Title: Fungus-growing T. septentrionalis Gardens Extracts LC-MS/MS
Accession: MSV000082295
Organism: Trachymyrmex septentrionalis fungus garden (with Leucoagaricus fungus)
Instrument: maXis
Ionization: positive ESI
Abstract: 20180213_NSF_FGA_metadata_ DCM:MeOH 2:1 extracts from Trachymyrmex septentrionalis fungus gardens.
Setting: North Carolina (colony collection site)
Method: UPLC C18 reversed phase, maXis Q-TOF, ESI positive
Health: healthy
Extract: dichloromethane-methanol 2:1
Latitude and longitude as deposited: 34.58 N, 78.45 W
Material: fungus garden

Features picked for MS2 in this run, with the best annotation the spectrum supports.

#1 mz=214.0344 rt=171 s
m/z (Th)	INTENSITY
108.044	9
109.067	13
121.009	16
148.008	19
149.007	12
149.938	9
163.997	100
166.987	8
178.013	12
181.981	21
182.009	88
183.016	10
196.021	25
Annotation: Likely formula C8H7NO6 ([M+H]+, ion C8H8NO6+). Estimated probability 0.95.
Fragment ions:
- 182.009 = C7H4NO5+ (CH4O lost)
- 149.007 = C4H5O6+ (C4H3N lost)
- 108.044 = C6H6NO+ (C2H2O5 lost)

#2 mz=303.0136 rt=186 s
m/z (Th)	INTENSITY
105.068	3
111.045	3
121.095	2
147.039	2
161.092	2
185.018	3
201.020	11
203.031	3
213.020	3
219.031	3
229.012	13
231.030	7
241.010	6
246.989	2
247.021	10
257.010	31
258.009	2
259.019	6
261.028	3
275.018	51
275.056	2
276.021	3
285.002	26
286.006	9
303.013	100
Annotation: Level 3: C14H6O8 | [M+H]+ | Ellagic acid or isomer | O=c1oc2c(O)c(O)cc3c(=O)oc4c(O)c(O)cc1c4c23.
Fragment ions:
- 303.013 = C14H7O8+ (precursor)
- 275.018 = C13H7O7+ (CO lost)
- 231.030 = C12H7O5+ (C2O3 lost)

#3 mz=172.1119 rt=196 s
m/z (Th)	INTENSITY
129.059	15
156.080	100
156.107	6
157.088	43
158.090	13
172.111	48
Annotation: Likely formula C12H13N ([M+H]+, ion C12H14N+). Estimated probability 0.98.
Fragment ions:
- 172.111 = C12H14N+ (precursor)
- 157.088 = C11H11N+•
- 156.080 = C11H10N+ (CH4 lost)
Possible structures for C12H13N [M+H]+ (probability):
- 6-propan-2-ylquinoline, CC(C)c1ccc2ncccc2c1: 0.13
- not listed: 0.87

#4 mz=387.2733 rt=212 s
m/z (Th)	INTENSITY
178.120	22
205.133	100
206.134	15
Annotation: The ion is C20H36N4NaO2+. Estimated probability 0.98.
Fragment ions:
- 178.120 = C9H17NNaO+

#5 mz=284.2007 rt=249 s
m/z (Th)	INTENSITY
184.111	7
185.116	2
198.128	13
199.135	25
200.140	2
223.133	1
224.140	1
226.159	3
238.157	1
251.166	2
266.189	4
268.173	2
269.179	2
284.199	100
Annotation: Likely formula C19H25NO ([M+H]+, ion C19H26NO+). Estimated probability 0.93.
Fragment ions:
- 284.199 = C19H26NO+ (precursor)
- 266.189 = C19H24N+ (H2O lost)
- 226.159 = C16H20N+ (C3H6O lost)
- 199.135 = C14H17N+•
- 198.128 = C14H16N+ (C5H10O lost)
- 184.111 = C13H14N+ (C6H12O lost)

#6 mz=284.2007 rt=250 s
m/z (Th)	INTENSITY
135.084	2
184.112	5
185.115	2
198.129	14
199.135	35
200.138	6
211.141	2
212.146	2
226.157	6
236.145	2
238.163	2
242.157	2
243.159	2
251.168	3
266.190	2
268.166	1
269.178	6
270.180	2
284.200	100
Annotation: Likely formula C19H25NO ([M+H]+, ion C19H26NO+). Estimated probability 0.91.
Fragment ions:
- 284.200 = C19H26NO+ (precursor)
- 269.178 = C18H23NO+•
- 266.190 = C19H24N+ (H2O lost)
- 236.145 = C17H18N+ (C2H8O lost)
- 199.135 = C14H17N+•
- 198.129 = C14H16N+ (C5H10O lost)
- 184.112 = C13H14N+ (C6H12O lost)

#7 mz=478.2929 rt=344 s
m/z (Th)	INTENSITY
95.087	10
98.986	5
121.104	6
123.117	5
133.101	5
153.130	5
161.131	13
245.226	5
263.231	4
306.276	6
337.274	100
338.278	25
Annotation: lysophosphatidylethanolamine; LPE 18:2; C23H44NO7P; [M+H]+.
Fragment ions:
- 337.274 = C21H37O3+ (C2H8NO4P lost)
- 245.226 = C18H29+
- 133.101 = C10H13+
- 123.117 = C9H15+

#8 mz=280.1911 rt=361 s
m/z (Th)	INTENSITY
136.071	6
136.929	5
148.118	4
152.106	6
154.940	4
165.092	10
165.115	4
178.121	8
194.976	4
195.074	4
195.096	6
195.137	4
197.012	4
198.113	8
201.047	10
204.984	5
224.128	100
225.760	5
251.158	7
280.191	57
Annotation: Likely formula C16H25NO3 ([M+H]+, ion C16H26NO3+). Estimated probability 0.97.
Fragment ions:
- 280.191 = C16H26NO3+ (precursor)
- 224.128 = C12H18NO3+ (C4H8 lost)
- 198.113 = C10H16NO3+ (C6H10 lost)
- 195.137 = C12H19O2+ (C4H7NO lost)
- 165.092 = C10H13O2+ (C6H13NO lost)
- 152.106 = C9H14NO+ (C7H12O2 lost)
Possible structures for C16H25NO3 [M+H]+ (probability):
- Axomadol, COc1cccc(C2(O)CC(O)CCC2CN(C)C)c1: 0.43
- not listed: 0.57

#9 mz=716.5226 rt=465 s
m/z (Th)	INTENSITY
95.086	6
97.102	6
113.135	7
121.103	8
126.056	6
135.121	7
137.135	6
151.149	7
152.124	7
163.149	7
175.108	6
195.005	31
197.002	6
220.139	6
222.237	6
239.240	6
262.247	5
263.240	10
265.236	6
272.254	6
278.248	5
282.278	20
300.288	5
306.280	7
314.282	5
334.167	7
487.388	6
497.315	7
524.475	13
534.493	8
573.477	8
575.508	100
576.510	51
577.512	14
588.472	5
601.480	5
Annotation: Lipid: PE 34:2 (C39H74NO8P, [M+H]+). Only the total of carbons and double bonds is known.
Fragment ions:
- 588.472 = C33H67NO5P+ (C6H8O3 lost)
- 576.510 = C33H71NO4P+ (C6H4O4 lost)
- 575.508 = C37H67O4+ (C2H8NO4P lost)
- 334.167 = C18H24NO5+
- 306.280 = C20H36NO+
- 300.288 = C18H38NO2+
- 282.278 = C18H36NO+
- 278.248 = C18H32NO+
- 195.005 = C5H8O6P+
- 163.149 = C12H19+
- 151.149 = C11H19+
- 126.056 = C6H8NO2+
- 97.102 = C7H13+
- 95.086 = C7H11+

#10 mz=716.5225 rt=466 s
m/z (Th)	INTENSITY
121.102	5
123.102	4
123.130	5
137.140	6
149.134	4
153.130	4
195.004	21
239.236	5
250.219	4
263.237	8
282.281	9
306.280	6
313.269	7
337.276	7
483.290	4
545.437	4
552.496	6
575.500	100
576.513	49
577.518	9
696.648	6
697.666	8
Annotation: Level 3: PE 34:2 | C39H74NO8P | [M+H]+.
Fragment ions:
- 576.513 = C33H71NO4P+ (C6H4O4 lost)
- 575.500 = C37H67O4+ (C2H8NO4P lost)
- 552.496 = C34H66NO4+ (C5H9O4P lost)
- 545.437 = C31H62O5P+ (C8H13NO3 lost)
- 306.280 = C20H36NO+
- 282.281 = C18H36NO+
- 263.237 = C18H31O+
- 239.236 = C16H31O+
- 195.004 = C5H8O6P+
- 149.134 = C11H17+
- 121.102 = C9H13+

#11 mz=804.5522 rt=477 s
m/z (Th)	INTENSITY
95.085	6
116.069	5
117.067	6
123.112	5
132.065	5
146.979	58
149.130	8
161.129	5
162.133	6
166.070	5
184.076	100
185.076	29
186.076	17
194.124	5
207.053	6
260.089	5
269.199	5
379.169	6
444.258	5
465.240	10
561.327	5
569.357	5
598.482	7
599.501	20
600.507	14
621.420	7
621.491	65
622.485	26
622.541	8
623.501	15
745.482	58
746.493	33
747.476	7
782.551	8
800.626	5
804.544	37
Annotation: The ion is C44H80NNaO8P+. Class: Glycerophospholipids. Estimated probability 0.98.
Fragment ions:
- 804.544 = C44H80NNaO8P+ (precursor)
- 745.482 = C41H71NaO8P+ (C3H9N lost)
- 186.076 = C8H12NO4+
- 184.076 = C12H10NO+
- 166.070 = C5H12NO5+
- 132.065 = C5H10NO3+
- 95.085 = C7H11+

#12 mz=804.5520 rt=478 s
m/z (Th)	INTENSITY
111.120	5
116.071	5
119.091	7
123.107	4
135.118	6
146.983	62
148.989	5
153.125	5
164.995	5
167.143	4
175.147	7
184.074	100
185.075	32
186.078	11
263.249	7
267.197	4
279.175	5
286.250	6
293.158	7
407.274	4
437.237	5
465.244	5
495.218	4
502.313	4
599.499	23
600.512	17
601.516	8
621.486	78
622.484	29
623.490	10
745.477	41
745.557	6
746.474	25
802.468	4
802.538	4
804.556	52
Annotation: The ion is C44H80NNaO8P+. Class: Glycerophospholipids. Estimated probability 0.98.
Fragment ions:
- 804.556 = C44H80NNaO8P+ (precursor)
- 746.474 = C40H70NNaO8P+ (C4H10 lost)
- 745.477 = C41H71NaO8P+ (C3H9N lost)
- 286.250 = C18H33NNa+
- 279.175 = C20H23O+
- 267.197 = C16H27O3+
- 167.143 = C11H19O+
- 153.125 = C8H18NaO+
- 146.983 = C4H4O4P+
- 135.118 = C10H15+
- 116.071 = C5H10NO2+

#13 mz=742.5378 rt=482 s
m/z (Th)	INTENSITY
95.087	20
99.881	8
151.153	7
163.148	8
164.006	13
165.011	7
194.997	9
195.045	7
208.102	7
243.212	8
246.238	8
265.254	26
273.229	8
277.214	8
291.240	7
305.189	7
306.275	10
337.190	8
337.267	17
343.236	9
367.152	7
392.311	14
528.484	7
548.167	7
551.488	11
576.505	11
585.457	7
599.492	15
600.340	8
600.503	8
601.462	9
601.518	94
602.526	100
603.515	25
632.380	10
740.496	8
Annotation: phosphatidylethanolamine; PE 36:3; C41H76NO8P; [M+H]+. Sum composition; the individual chains are not resolved.
Fragment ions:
- 602.526 = C35H73NO4P+ (C6H4O4 lost)
- 601.518 = C39H69O4+ (C2H8NO4P lost)
- 601.462 = C34H66O6P+ (C7H11NO2 lost)
- 265.254 = C18H33O+
- 243.212 = C18H27+
- 195.045 = C13H7O2+
- 163.148 = C12H19+

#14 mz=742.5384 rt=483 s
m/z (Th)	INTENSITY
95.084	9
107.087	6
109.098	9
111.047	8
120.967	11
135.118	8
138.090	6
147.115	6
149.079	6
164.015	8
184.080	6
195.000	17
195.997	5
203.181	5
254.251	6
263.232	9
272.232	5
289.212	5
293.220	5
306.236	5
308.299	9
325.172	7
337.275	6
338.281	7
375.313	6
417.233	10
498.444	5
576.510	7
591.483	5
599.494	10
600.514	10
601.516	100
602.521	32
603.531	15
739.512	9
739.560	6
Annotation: Lipid: PE 36:3 (C41H76NO8P, [M+H]+). Only the total of carbons and double bonds is known.
Fragment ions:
- 601.516 = C39H69O4+ (C2H8NO4P lost)
- 600.514 = C35H71NO4P+ (C6H6O4 lost)
- 375.313 = C21H43O5+
- 338.281 = C17H41NO3P+
- 337.275 = C21H37O3+
- 138.090 = C8H12NO+
- 135.118 = C10H15+
- 120.967 = C2H2O4P+

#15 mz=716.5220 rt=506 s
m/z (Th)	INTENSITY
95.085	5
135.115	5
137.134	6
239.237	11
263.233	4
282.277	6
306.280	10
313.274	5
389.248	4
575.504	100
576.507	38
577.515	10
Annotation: [M+H]+ of PE 34:2, C39H74NO8P (rule-based lipid annotation). Sum composition; the individual chains are not resolved.
Fragment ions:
- 575.504 = C37H67O4+ (C2H8NO4P lost)
- 313.274 = C19H37O3+
- 306.280 = C20H36NO+
- 239.237 = C16H31O+
- 137.134 = C10H17+
- 95.085 = C7H11+

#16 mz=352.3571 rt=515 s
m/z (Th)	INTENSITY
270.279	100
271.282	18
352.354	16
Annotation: Likely formula C23H45NO ([M+H]+, ion C23H46NO+). Estimated probability 0.91.
Fragment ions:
- 352.354 = C23H46NO+ (precursor)
- 270.279 = C17H36NO+ (C6H10 lost)
Possible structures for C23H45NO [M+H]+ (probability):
- N-cyclohexylheptadecanamide, CCCCCCCCCCCCCCCCC(=O)NC1CCCCC1: 0.25
- CCCCCCCCCCCCCCCC(=O)N(C)C1CCCCC1 (in silico): 0.04
- not listed: 0.71

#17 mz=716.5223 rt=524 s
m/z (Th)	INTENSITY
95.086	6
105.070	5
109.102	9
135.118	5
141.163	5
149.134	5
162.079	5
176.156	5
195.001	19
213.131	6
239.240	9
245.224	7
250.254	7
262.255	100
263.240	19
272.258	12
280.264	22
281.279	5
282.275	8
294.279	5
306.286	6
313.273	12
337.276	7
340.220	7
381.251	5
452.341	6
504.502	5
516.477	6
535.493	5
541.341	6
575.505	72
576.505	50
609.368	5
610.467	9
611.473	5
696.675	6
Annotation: PE 34:2, C39H74NO8P, [M+H]+; phosphatidylethanolamine by its class-specific fragments.
Fragment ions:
- 575.505 = C37H67O4+ (C2H8NO4P lost)
- 516.477 = C34H62NO2+
- 313.273 = C19H37O3+
- 294.279 = C19H36NO+
- 280.264 = C18H34NO+
- 272.258 = C16H34NO2+
- 262.255 = C18H32N+
- 250.254 = C17H32N+
- 141.163 = C10H21+
- 109.102 = C8H13+
- 105.070 = C8H9+
- 95.086 = C7H11+

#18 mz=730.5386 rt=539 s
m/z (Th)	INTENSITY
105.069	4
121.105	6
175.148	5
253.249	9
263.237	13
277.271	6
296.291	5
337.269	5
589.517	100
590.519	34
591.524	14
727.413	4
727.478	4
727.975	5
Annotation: Lipid: PE 35:2 (C40H76NO8P, [M+H]+).
Fragment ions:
- 589.517 = C38H69O4+ (C2H8NO4P lost)
- 263.237 = C18H31O+
- 175.148 = C13H19+
- 105.069 = C8H9+
